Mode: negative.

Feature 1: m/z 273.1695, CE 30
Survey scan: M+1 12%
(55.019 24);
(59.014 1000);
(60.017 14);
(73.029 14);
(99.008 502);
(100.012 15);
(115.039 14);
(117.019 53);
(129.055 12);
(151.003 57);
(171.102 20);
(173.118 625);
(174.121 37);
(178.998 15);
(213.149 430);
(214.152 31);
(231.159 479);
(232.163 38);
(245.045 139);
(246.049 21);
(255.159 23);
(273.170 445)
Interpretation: The ion is C14H25O5-. (p = 1.00). tR 3.6 min.
Peak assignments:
  m/z 59.014 C2H3O2-
  m/z 99.008 C4H3O3-
  m/z 117.019 C4H5O4-
  m/z 173.118 C9H17O3-
  m/z 213.149 C12H21O3-
  m/z 231.159 C12H23O4-
  m/z 273.170 C14H25O5- (precursor)

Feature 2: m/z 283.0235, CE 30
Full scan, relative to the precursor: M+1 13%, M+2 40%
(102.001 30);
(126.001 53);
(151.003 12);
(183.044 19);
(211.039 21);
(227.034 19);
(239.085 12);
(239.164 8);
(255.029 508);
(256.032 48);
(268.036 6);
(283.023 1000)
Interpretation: C15H7O6-; most likely C15H8O6 as [M-H]-. No structure assigned. (p = 0.99). tR 3.6 min.
Peak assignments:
  m/z 211.039 C13H7O3-
  m/z 283.023 C15H7O6- (precursor)

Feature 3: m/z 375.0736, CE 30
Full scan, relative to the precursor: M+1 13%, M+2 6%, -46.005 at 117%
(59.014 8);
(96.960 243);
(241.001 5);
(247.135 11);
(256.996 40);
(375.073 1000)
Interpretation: Ion formula probably C15H19O9S-. (p = 0.73). tR 3.7 min.
Peak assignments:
  m/z 96.960 HO4S-
  m/z 256.996 C6H9O9S-
  m/z 375.073 C15H19O9S- (precursor)

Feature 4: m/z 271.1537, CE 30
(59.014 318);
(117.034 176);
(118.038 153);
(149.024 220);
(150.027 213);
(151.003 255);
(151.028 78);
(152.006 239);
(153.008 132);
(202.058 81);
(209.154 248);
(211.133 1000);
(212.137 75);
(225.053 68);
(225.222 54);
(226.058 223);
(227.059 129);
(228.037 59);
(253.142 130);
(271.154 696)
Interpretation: The ion is C14H23O5-. (p = 0.99). tR 3.7 min.
Peak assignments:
  m/z 59.014 C2H3O2-
  m/z 117.034 C8H5O-
  m/z 149.024 C8H5O3-
  m/z 209.154 C13H21O2-
  m/z 211.133 C12H19O3-
  m/z 271.154 C14H23O5- (precursor)

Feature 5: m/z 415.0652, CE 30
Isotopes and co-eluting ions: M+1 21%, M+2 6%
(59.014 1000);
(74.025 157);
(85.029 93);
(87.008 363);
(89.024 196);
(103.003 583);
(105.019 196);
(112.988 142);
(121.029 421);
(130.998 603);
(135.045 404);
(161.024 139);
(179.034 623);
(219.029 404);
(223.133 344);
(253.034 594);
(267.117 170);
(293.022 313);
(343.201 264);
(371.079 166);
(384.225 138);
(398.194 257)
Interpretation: C20H15O10-; most likely C20H16O10 as [M-H]-. No structure assigned. (p = 0.97). tR 3.7 min.
Peak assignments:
  m/z 59.014 C2H3O2-
  m/z 85.029 C4H5O2-
  m/z 87.008 C3H3O3-
  m/z 89.024 C3H5O3-
  m/z 103.003 C3H3O4-
  m/z 105.019 C3H5O4-
  m/z 112.988 C4HO4-
  m/z 121.029 C7H5O2-
  m/z 130.998 C4H3O5-
  m/z 135.045 C8H7O2-
  m/z 161.024 C9H5O3-
  m/z 179.034 C9H7O4-
  m/z 219.029 C11H7O5-
  m/z 253.034 C11H9O7-
Candidates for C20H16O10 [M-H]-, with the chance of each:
  O=C(C=Cc1ccc(O)c(O)c1)OC(C(=O)O)C(OC(=O)c1ccccc1)C(=O)O (in silico): 0.20
  not listed: 0.80

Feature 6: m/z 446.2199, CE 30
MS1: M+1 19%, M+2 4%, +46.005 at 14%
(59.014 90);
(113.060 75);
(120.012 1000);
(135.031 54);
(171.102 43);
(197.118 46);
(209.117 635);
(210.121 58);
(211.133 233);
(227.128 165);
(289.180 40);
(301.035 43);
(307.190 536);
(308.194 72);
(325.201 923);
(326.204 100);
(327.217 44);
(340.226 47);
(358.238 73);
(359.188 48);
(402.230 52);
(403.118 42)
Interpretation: C21H36NO7S-; most likely C21H37NO7S as [M-H]-. No structure assigned. (p = 0.99). tR 3.7 min.
Peak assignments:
  m/z 59.014 C2H3O2-
  m/z 113.060 C6H9O2-
  m/z 120.012 C3H6NO2S-
  m/z 171.102 C9H15O3-
  m/z 197.118 C11H17O3-
  m/z 209.117 C12H17O3-
  m/z 211.133 C12H19O3-
  m/z 227.128 C12H19O4-
  m/z 289.180 C18H25O3-
  m/z 307.190 C18H27O4-
  m/z 325.201 C18H29O5-
  m/z 327.217 C18H31O5-
  m/z 359.188 C18H31O5S-
  m/z 402.230 C20H36NO5S-

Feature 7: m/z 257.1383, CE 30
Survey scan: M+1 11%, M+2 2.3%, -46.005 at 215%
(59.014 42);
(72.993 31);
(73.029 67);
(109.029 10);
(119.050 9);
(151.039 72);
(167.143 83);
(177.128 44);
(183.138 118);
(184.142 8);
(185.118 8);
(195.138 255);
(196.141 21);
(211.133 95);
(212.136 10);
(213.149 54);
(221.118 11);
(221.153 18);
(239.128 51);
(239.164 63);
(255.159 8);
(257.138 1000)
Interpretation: The ion is C13H21O5-. (p = 1.00). tR 3.7 min.
Peak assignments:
  m/z 59.014 C2H3O2-
  m/z 72.993 C2HO3-
  m/z 73.029 C3H5O2-
  m/z 167.143 C11H19O-
  m/z 177.128 C12H17O-
  m/z 183.138 C11H19O2-
  m/z 195.138 C12H19O2-
  m/z 211.133 C12H19O3-
  m/z 213.149 C12H21O3-
  m/z 221.118 C13H17O3-
  m/z 239.128 C13H19O4-
  m/z 257.138 C13H21O5- (precursor)

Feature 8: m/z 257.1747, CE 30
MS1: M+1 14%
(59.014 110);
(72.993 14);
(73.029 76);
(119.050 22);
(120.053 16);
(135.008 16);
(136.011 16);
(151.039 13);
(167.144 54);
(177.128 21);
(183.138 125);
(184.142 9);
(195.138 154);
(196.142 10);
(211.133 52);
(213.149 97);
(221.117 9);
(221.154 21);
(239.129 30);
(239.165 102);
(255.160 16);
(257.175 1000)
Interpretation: The ion is C14H25O4-. Class: Fatty Acyls. (p = 1.00). tR 3.7 min.
Peak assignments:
  m/z 59.014 C2H3O2-
  m/z 72.993 C2HO3-
  m/z 73.029 C3H5O2-
  m/z 119.050 C8H7O-
  m/z 167.144 C11H19O-
  m/z 177.128 C12H17O-
  m/z 183.138 C11H19O2-
  m/z 195.138 C12H19O2-
  m/z 211.133 C12H19O3-
  m/z 213.149 C12H21O3-
  m/z 221.154 C14H21O2-
  m/z 239.165 C14H23O3-
  m/z 257.175 C14H25O4- (precursor)

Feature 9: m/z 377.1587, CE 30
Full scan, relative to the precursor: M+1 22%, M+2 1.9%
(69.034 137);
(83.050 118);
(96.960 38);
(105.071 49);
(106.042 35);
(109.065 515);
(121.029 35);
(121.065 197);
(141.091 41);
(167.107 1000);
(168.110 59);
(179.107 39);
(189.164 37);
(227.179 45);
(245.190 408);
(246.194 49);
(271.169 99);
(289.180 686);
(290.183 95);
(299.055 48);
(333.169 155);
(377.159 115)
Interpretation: C20H25O7-; most likely C20H26O7 as [M-H]-. No structure assigned. (p = 0.99). tR 3.7 min.
Peak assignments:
  m/z 69.034 C4H5O-
  m/z 83.050 C5H7O-
  m/z 105.071 C8H9-
  m/z 109.065 C7H9O-
  m/z 121.065 C8H9O-
  m/z 141.091 C8H13O2-
  m/z 167.107 C10H15O2-
  m/z 227.179 C17H23-
  m/z 245.190 C17H25O-
  m/z 271.169 C18H23O2-
  m/z 289.180 C18H25O3-
  m/z 333.169 C19H25O5-
  m/z 377.159 C20H25O7- (precursor)

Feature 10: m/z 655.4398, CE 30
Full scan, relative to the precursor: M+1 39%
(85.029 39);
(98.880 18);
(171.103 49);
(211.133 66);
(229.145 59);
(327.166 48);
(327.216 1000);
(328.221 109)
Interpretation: The ion is C36H63O10-. Class: Fatty Acyls. (p = 1.00). tR 3.7 min.
Peak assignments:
  m/z 171.103 C9H15O3-
  m/z 211.133 C12H19O3-
  m/z 327.216 C18H31O5-

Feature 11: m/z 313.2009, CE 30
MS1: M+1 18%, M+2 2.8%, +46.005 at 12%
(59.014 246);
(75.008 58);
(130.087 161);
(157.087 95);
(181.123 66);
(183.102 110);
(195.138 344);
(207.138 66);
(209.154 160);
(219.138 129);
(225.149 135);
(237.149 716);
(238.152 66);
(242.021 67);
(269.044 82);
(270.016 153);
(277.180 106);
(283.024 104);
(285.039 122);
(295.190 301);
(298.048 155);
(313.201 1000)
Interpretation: C17H29O5-; most likely C17H30O5 as [M-H]-. No structure assigned. (p = 0.78). tR 3.7 min.
Peak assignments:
  m/z 59.014 C2H3O2-
  m/z 75.008 C2H3O3-
  m/z 157.087 C8H13O3-
  m/z 181.123 C11H17O2-
  m/z 183.102 C10H15O3-
  m/z 195.138 C12H19O2-
  m/z 207.138 C13H19O2-
  m/z 209.154 C13H21O2-
  m/z 219.138 C14H19O2-
  m/z 225.149 C13H21O3-
  m/z 237.149 C14H21O3-
  m/z 277.180 C17H25O3-
  m/z 295.190 C17H27O4-
  m/z 313.201 C17H29O5- (precursor)

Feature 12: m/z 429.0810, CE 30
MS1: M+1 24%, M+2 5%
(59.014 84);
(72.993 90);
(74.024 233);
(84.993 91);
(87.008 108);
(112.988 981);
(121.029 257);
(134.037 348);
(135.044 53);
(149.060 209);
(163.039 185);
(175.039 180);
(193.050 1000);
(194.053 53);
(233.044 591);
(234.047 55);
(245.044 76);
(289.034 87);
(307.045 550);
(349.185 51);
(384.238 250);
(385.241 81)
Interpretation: C21H17O10-; most likely C21H18O10 as [M-H]-. No structure assigned. Class: Cinnamic acids and derivatives. (p = 1.00). tR 3.7 min.
Peak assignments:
  m/z 59.014 C2H3O2-
  m/z 72.993 C2HO3-
  m/z 84.993 C3HO3-
  m/z 87.008 C3H3O3-
  m/z 112.988 C4HO4-
  m/z 121.029 C7H5O2-
  m/z 134.037 C8H6O2-•
  m/z 135.044 C8H7O2-
  m/z 149.060 C9H9O2-
  m/z 163.039 C9H7O3-
  m/z 175.039 C10H7O3-
  m/z 193.050 C10H9O4-
  m/z 233.044 C12H9O5-
  m/z 245.044 C13H9O5-
  m/z 289.034 C14H9O7-
  m/z 307.045 C14H11O8-

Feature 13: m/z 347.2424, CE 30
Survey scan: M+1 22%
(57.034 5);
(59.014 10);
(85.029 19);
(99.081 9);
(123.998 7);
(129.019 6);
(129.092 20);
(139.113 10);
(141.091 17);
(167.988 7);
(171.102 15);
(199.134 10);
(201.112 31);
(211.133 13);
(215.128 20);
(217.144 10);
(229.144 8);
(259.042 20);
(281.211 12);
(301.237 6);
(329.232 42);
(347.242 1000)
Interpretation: The ion is C18H35O6-. Class: Fatty Acyls. (p = 1.00). tR 3.7 min.
Peak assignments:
  m/z 57.034 C3H5O-
  m/z 59.014 C2H3O2-
  m/z 85.029 C4H5O2-
  m/z 99.081 C6H11O-
  m/z 129.019 C5H5O4-
  m/z 129.092 C7H13O2-
  m/z 139.113 C9H15O-
  m/z 141.091 C8H13O2-
  m/z 171.102 C9H15O3-
  m/z 199.134 C11H19O3-
  m/z 201.112 C10H17O4-
  m/z 215.128 C11H19O4-
  m/z 217.144 C11H21O4-
  m/z 229.144 C12H21O4-
  m/z 281.211 C17H29O3-
  m/z 301.237 C17H33O4-
  m/z 329.232 C18H33O5-
  m/z 347.242 C18H35O6- (precursor)

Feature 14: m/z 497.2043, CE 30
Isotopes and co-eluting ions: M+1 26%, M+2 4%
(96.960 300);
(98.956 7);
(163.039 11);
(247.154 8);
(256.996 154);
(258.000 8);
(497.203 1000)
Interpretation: Formula only (level 4): ion C21H37O11S-; adduct uncertain. tR 3.8 min.
Peak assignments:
  m/z 96.960 HO4S-
  m/z 256.996 C6H9O9S-
  m/z 497.203 C21H37O11S- (precursor)

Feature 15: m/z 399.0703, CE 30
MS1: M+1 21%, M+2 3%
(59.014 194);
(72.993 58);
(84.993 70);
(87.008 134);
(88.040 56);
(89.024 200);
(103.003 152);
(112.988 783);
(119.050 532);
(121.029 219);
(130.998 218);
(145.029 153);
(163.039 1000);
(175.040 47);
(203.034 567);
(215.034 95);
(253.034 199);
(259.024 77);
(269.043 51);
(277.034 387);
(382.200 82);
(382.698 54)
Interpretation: C20H15O9-; most likely C20H16O9 as [M-H]-. No structure assigned. (p = 1.00). tR 3.8 min.
Peak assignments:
  m/z 59.014 C2H3O2-
  m/z 72.993 C2HO3-
  m/z 84.993 C3HO3-
  m/z 87.008 C3H3O3-
  m/z 89.024 C3H5O3-
  m/z 103.003 C3H3O4-
  m/z 112.988 C4HO4-
  m/z 119.050 C8H7O-
  m/z 121.029 C7H5O2-
  m/z 130.998 C4H3O5-
  m/z 145.029 C9H5O2-
  m/z 163.039 C9H7O3-
  m/z 175.040 C10H7O3-
  m/z 203.034 C11H7O4-
  m/z 215.034 C12H7O4-
  m/z 253.034 C11H9O7-
  m/z 259.024 C13H7O6-
  m/z 277.034 C13H9O7-

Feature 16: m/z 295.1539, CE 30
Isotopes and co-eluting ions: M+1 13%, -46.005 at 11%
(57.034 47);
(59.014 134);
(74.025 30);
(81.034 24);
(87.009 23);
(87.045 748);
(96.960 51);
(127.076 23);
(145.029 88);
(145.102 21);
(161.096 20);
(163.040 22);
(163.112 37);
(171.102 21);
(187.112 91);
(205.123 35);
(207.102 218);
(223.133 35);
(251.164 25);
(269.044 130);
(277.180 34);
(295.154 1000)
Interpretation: The ion is C16H23O5-. (p = 0.98). tR 3.8 min.
Peak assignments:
  m/z 57.034 C3H5O-
  m/z 59.014 C2H3O2-
  m/z 87.045 C4H7O2-
  m/z 145.029 C9H5O2-
  m/z 163.112 C11H15O-
  m/z 187.112 C13H15O-
  m/z 205.123 C13H17O2-
  m/z 207.102 C12H15O3-
  m/z 223.133 C13H19O3-
  m/z 295.154 C16H23O5- (precursor)

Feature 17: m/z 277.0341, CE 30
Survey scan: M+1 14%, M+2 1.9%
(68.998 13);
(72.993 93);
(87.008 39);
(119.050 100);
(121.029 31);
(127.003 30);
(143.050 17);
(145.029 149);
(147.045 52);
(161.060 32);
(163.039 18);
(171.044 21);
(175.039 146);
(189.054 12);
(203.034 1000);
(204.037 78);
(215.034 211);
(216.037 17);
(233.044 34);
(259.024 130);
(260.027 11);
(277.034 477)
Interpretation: The ion is C13H9O7-. May be an in-source fragment. (p = 1.00). tR 3.8 min.
Peak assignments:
  m/z 72.993 C2HO3-
  m/z 145.029 C9H5O2-
  m/z 147.045 C9H7O2-
  m/z 175.039 C10H7O3-
  m/z 203.034 C11H7O4-
  m/z 215.034 C12H7O4-
  m/z 259.024 C13H7O6-
  m/z 277.034 C13H9O7- (precursor)

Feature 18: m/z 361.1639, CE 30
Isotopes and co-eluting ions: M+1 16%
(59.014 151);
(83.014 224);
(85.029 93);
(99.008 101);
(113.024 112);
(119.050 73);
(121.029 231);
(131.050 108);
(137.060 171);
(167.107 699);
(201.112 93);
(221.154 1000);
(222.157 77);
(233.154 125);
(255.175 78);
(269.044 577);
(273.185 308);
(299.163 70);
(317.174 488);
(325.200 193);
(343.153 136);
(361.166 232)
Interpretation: C20H25O6-; most likely C20H26O6 as [M-H]-. No structure assigned. (p = 0.97). tR 3.8 min.
Peak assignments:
  m/z 59.014 C2H3O2-
  m/z 83.014 C4H3O2-
  m/z 85.029 C4H5O2-
  m/z 99.008 C4H3O3-
  m/z 113.024 C5H5O3-
  m/z 119.050 C8H7O-
  m/z 121.029 C7H5O2-
  m/z 131.050 C9H7O-
  m/z 137.060 C8H9O2-
  m/z 167.107 C10H15O2-
  m/z 201.112 C10H17O4-
  m/z 221.154 C14H21O2-
  m/z 233.154 C15H21O2-
  m/z 255.175 C18H23O-
  m/z 273.185 C18H25O2-
  m/z 299.163 C19H23O3-
  m/z 317.174 C19H25O4-
  m/z 343.153 C20H23O5-
  m/z 361.166 C20H25O6- (precursor)

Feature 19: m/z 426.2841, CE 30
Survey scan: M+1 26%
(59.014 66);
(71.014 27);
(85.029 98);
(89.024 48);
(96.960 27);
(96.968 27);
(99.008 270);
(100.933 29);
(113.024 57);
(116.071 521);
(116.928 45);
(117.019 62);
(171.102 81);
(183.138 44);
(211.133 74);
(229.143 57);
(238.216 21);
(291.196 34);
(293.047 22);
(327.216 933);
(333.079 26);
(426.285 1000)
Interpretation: The ion is C23H40NO6-. (p = 0.99). tR 3.8 min.
Peak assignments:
  m/z 59.014 C2H3O2-
  m/z 85.029 C4H5O2-
  m/z 89.024 C3H5O3-
  m/z 99.008 C4H3O3-
  m/z 113.024 C5H5O3-
  m/z 116.071 C5H10NO2-
  m/z 117.019 C4H5O4-
  m/z 171.102 C9H15O3-
  m/z 183.138 C11H19O2-
  m/z 211.133 C12H19O3-
  m/z 229.143 C12H21O4-
  m/z 327.216 C18H31O5-
  m/z 426.285 C23H40NO6- (precursor)

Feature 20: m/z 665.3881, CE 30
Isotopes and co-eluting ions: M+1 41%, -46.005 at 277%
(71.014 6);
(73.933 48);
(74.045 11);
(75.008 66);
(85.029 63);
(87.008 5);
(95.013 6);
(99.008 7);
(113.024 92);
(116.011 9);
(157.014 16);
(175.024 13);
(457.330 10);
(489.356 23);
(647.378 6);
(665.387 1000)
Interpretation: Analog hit: Olean-12-en-28-oic acid, 3-(beta-D-glucopyranuronosyloxy)-23-hydroxy-, (3beta,5xi,9xi,18xi)- | CC1(C)CCC2(C(=O)O)CCC3(C)C(=CCC4C5(C)CCC(OC6OC(C(=O)O)C(O)C(O)C6O)C(C)(CO)C5CCC43C)C2C1 | [M-H]- | delta +18.0106 | +H2O. 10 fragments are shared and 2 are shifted. That gives C36H57O11-. Treat the relationship as a lead only. tR 3.8 min.
Peak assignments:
  m/z 71.014 C3H3O2-
  m/z 75.008 C2H3O3-
  m/z 85.029 C4H5O2-
  m/z 87.008 C3H3O3-
  m/z 95.013 C5H3O2-
  m/z 99.008 C4H3O3-
  m/z 113.024 C5H5O3-
  m/z 157.014 C6H5O5-
  m/z 175.024 C6H7O6-
  m/z 457.330 C29H45O4-
  m/z 489.356 C30H49O5-
  m/z 647.378 C36H55O10-
  m/z 665.387 C36H57O11- (precursor)

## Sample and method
Sample origin: Medicago sativa (alfalfa silage)
Acquired on: Thermo Orbitrap Exploris 120
Material: alfalfa silage
Method: negative mode
Treatment: no inoculation (water spray control)
Sample: factor: No inoculation; sample source: CK Silage
Dataset: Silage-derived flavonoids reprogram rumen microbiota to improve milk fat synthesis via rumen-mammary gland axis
